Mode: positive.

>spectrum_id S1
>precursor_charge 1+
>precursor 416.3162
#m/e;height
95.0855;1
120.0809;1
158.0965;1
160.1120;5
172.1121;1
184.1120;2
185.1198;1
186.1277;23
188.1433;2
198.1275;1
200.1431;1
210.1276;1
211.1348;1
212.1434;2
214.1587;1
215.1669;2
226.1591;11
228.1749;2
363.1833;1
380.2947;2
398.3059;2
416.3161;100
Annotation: Assigned ions: 398.3059 C26H40NO2+, 226.1591 C16H20N+, 212.1434 C15H18N+, 188.1433 C13H18N+, 186.1277 C13H16N+, 160.1120 C11H14N+. Composition C26H42NO3+; not identified further. RT 6.2 min.

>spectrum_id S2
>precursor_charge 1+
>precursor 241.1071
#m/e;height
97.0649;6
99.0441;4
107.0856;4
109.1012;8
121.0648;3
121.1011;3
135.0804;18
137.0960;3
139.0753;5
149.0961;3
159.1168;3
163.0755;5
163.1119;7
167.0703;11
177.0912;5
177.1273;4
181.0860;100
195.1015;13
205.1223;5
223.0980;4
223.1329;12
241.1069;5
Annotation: Likely formula C12H16O5 ([M+H]+, ion C12H17O5+). RT 4.9 min.

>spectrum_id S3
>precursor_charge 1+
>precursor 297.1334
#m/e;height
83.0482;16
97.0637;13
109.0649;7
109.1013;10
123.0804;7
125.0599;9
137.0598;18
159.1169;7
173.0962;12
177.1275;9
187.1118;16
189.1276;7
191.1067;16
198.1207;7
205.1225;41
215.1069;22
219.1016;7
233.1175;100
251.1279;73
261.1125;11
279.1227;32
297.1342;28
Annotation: Level 3: related to the [M+H]+ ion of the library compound, CC(C(=O)O)=C1CCC2(C)CCC(=O)C(C)C2C1=O, with +O2 (+31.9898 Da). (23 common, 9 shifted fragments) Likely C15H20O6, observed as [M+H]+. The scaffold is a hypothesis. RT 5.3 min.

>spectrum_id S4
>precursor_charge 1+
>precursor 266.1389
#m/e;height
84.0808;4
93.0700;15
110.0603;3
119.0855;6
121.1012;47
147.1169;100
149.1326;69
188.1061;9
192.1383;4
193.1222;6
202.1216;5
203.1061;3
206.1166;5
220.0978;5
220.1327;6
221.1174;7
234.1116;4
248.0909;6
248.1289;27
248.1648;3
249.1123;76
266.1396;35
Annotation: Composition C14H20NO4+; not identified further. RT 5.1 min.

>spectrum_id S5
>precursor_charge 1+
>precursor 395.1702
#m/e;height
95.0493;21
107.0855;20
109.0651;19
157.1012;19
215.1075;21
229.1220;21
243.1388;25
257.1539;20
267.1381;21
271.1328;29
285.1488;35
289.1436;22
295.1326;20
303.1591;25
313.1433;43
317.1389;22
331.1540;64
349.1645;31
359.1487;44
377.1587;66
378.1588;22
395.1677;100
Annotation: Unassigned. RT 5.8 min.

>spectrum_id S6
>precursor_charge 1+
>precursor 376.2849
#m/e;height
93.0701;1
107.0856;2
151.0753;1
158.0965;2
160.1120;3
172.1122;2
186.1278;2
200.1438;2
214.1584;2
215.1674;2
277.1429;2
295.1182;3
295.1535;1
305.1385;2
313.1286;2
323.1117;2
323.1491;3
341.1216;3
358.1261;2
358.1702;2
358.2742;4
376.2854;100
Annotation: Fragment formulas: 358.2742 C23H36NO2+, 214.1584 C15H20N+, 186.1278 C13H16N+, 160.1120 C11H14N+. Composition C23H38NO3+; not identified further. RT 5.1 min.

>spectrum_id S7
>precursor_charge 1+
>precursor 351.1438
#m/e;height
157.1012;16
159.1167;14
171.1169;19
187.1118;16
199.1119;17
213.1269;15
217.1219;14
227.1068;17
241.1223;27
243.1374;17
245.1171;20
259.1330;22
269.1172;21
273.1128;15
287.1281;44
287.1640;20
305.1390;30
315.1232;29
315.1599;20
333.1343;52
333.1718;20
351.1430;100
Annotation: Main product ions: 333.1343 C18H21O6+, 315.1232 C18H19O5+, 305.1390 C17H21O5+, 287.1281 C17H19O4+. Composition C18H23O7+; not identified further. RT 5.0 min.

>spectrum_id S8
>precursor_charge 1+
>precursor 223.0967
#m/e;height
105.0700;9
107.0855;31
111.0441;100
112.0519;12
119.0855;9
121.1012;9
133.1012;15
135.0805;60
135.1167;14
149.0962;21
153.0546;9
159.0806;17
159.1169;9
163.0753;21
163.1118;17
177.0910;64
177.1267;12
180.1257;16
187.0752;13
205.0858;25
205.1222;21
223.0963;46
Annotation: Fragment formulas: 177.0910 C11H13O2+, 111.0441 C6H7O2+. Composition C12H15O4+; not identified further. RT 5.8 min.

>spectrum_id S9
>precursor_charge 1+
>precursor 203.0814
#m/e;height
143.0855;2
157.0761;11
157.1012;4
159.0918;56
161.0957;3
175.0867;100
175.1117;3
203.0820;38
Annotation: Main product ions: 175.0867 C10H11N2O+, 159.0918 C10H11N2+, 157.0761 C10H9N2+. Composition C11H11N2O2+; not identified further. RT 5.8 min.

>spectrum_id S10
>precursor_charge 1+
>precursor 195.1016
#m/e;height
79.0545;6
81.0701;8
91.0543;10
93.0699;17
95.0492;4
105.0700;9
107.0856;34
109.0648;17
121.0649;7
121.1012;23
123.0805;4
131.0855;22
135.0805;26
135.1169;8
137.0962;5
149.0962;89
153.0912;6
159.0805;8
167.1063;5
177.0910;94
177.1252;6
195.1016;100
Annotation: Likely formula C11H14O3 ([M+H]+, ion C11H15O3+). RT 5.5 min.
Structure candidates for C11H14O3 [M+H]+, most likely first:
Dehydrololiolide, (R)-, CC1(C)CC(=O)CC2(C)OC(=O)C=C12 (0.27)
something else (0.73)

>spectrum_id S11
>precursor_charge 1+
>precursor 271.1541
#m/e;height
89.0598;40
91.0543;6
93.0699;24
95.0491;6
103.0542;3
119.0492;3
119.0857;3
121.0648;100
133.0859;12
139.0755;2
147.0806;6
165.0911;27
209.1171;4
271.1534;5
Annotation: Fragment formulas: 121.0648 C8H9O+, 89.0598 C4H9O2+. Composition C14H23O5+; not identified further. Likely class: Phenol ethers. RT 6.2 min.

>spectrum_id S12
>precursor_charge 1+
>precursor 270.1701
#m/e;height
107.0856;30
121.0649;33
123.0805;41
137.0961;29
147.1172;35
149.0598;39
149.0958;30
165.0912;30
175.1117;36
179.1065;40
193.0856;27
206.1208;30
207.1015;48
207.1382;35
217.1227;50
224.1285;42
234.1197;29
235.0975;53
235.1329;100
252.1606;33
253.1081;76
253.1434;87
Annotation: Composition C14H24NO4+; not identified further. RT 5.6 min.

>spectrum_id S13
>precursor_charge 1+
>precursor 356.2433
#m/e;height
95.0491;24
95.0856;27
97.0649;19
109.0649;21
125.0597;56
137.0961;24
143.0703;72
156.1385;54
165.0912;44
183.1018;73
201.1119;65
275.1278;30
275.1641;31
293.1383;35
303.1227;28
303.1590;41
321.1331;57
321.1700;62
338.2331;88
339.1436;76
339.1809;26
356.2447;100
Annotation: Fragment formulas: 338.2331 C19H32NO4+, 183.1018 C10H15O3+, 143.0703 C7H11O3+. Composition C19H34NO5+; not identified further. RT 6.0 min.

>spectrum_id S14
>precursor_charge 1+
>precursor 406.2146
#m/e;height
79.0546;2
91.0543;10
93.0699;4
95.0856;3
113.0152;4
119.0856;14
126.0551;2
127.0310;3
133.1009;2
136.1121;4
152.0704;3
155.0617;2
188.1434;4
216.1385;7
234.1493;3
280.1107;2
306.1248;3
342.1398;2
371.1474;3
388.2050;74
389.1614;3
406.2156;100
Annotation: Likely formula C23H32ClNO3 ([M+H]+, ion C23H33ClNO3+). RT 5.6 min.
Structure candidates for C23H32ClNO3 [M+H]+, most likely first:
halichlorine, CC1C=CC(O)C=C(Cl)CCOC(=O)C2=CCC3CCCC4(CCCC14)N3C2 (0.19)
something else (0.81)

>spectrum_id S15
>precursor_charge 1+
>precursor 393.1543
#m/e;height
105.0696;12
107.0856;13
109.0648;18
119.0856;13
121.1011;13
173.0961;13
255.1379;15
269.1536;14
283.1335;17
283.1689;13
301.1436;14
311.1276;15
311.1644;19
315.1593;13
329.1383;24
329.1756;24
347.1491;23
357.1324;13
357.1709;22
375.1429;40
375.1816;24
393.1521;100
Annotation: Not annotated. RT 5.9 min.

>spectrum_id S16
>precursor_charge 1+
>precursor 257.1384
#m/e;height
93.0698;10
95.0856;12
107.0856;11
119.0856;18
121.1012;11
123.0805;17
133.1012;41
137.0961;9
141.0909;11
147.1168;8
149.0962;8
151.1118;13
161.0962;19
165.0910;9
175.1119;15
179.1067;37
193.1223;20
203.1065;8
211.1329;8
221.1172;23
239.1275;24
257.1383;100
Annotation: Likely formula C13H20O5 ([M+H]+, ion C13H21O5+). RT 5.8 min.

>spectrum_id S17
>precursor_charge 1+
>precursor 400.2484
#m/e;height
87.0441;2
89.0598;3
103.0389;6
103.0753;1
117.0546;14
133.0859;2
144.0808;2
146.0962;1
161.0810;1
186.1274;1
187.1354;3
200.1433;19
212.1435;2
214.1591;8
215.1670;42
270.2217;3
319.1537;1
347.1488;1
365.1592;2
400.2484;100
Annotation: Main product ions: 200.1433 C14H18N+, 117.0546 C5H9O3+. Ion formula probably C24H34NO4+. RT 5.7 min.

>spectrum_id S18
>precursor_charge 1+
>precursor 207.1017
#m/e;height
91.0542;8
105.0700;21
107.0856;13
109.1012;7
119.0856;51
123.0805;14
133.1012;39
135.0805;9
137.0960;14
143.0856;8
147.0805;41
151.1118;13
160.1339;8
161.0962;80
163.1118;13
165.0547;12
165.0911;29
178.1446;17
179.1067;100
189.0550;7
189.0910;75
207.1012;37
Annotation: Composition C12H15O3+; not identified further. RT 5.6 min.

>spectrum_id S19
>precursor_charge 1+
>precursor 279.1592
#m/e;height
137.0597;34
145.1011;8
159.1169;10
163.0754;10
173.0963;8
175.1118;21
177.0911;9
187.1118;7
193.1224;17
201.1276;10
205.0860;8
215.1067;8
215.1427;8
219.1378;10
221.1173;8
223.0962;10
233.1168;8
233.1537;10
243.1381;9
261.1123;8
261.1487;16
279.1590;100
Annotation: Composition C16H23O4+; not identified further. RT 5.9 min.

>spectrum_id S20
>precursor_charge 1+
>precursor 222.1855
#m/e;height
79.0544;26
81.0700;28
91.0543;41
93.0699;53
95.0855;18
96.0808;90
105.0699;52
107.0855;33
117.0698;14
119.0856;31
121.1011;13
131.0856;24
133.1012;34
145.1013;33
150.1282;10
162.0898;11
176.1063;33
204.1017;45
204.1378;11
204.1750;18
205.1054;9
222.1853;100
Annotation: Composition C14H24NO+; not identified further. RT 5.3 min.

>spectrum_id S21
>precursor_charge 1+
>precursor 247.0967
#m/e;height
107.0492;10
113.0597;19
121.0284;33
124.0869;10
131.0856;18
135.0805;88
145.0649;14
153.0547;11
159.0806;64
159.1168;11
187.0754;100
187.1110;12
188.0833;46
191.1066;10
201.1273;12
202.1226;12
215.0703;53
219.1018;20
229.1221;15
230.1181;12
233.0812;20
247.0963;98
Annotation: Peaks explained: 187.0754 C12H11O2+, 159.0806 C11H11O+, 135.0805 C9H11O+. Composition C14H15O4+; not identified further. RT 6.1 min.

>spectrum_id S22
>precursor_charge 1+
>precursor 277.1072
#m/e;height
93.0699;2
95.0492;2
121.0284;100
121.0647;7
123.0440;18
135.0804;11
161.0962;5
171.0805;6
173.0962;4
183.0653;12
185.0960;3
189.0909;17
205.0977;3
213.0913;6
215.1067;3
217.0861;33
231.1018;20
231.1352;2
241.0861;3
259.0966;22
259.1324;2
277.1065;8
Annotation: Composition C15H17O5+; not identified further. RT 5.8 min.

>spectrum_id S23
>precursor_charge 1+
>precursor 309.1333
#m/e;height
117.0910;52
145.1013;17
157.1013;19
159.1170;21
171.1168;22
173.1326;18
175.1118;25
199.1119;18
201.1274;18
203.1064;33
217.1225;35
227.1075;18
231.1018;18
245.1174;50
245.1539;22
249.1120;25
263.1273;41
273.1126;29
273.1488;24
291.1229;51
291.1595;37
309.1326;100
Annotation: Likely formula C16H20O6 ([M+H]+, ion C16H21O6+). RT 5.4 min.

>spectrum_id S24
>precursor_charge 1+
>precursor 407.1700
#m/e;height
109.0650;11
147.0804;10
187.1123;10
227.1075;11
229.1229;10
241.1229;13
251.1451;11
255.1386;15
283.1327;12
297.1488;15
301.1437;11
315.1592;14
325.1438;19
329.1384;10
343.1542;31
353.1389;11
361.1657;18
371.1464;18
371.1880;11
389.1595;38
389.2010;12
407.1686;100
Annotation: Fragment formulas: 389.1595 C21H25O7+, 361.1657 C20H25O6+, 343.1542 C20H23O5+, 325.1438 C20H21O4+, 297.1488 C19H21O3+, 255.1386 C17H19O2+. Likely formula C21H26O8 ([M+H]+, ion C21H27O8+). Likely class: Prenol lipids. RT 5.5 min.

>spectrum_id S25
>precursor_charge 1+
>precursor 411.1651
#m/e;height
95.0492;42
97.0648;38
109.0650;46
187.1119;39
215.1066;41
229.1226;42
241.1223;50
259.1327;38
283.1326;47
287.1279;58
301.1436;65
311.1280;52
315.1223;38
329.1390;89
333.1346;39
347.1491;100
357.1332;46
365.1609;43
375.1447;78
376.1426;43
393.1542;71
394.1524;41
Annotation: Unassigned. RT 4.8 min.

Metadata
Source given for the study: environmental samples
Mass spectrometer: Q Exactive
Preparation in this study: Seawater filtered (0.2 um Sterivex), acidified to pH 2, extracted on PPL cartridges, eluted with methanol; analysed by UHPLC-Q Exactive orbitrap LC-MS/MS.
Setting: dark incubation experiment
Material: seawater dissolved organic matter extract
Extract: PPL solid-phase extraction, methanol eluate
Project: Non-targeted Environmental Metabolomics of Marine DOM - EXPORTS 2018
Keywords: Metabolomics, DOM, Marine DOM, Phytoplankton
